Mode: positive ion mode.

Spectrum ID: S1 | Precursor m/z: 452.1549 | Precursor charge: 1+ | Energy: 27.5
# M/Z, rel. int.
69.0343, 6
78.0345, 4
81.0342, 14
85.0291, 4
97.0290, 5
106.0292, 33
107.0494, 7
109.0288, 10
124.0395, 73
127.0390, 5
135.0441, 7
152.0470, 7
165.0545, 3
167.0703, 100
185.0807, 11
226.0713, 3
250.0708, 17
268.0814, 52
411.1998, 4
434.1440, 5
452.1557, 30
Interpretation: Peaks explained: 268.0814 C12H14NO6+, 250.0708 C12H12NO5+, 167.0703 C9H11O3+, 124.0395 C6H6NO2+, 106.0292 C6H4NO+, 81.0342 C5H5O+. Likely formula C21H25NO10 ([M+H]+, ion C21H26NO10+). Likely class: Organooxygen compounds. (p = 0.96).

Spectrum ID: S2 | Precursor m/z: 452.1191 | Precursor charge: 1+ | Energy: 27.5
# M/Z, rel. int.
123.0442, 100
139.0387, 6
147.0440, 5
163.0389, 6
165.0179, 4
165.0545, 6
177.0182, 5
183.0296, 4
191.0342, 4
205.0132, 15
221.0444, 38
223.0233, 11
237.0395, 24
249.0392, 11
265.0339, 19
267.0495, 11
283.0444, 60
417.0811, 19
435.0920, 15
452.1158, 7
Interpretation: Assigned ions: 283.0444 C12H11O8+, 123.0442 C7H7O2+. Likely formula C20H18O11 ([M+NH4]+, ion C20H22NO11+). (p = 0.97).

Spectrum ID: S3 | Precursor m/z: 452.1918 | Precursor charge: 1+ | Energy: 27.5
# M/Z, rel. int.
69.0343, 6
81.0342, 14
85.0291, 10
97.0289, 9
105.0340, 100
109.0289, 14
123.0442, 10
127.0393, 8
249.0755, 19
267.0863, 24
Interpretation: Fragments: 267.0863 C13H15O6+, 249.0755 C13H13O5+, 105.0340 C7H5O+. Likely formula C22H26O9 ([M+NH4]+, ion C22H30NO9+). Likely class: Organooxygen compounds. (p = 0.98).
Chance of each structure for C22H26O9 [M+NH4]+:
CCOc1ccc(OC2OC(COC(=O)c3ccccc3)C(O)C(O)C2O)c(CO)c1 (10%)
COc1ccc(CCOC2OC(COC(=O)c3ccccc3)C(O)C(O)C2O)cc1O (in silico) (5%)
COc1cc(CCO)ccc1OC1OC(COC(=O)c2ccccc2)C(O)C(O)C1O (in silico) (3%)
not listed (82%)

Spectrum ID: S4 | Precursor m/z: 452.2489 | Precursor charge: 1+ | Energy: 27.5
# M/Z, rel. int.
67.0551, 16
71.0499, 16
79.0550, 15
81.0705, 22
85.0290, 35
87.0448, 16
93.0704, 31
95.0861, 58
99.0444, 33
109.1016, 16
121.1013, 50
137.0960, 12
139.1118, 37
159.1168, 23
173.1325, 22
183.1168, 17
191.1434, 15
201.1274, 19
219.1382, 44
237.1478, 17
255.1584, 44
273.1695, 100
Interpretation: Peaks explained: 273.1695 C14H25O5+, 121.1013 C9H13+, 95.0861 C7H11+. Likely formula C20H34O10 ([M+NH4]+, ion C20H38NO10+). (p = 0.99).

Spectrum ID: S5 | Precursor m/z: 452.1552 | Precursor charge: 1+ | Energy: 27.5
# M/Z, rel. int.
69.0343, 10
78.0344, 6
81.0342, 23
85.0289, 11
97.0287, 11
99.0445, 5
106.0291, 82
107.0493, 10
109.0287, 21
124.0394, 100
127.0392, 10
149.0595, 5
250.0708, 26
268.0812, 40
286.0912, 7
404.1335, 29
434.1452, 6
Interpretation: Assigned ions: 268.0812 C12H14NO6+, 124.0394 C6H6NO2+, 106.0291 C6H4NO+. The ion is C21H26NO10+. Likely class: Organooxygen compounds. (p = 1.00).

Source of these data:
Study organism: Taxus wallichiana var. chinensis
Mass spectrometer: Q Exactive
Study: Reference metabolome of Taxus wallichiana var. chinensis, several tissues, redundant spectra removed
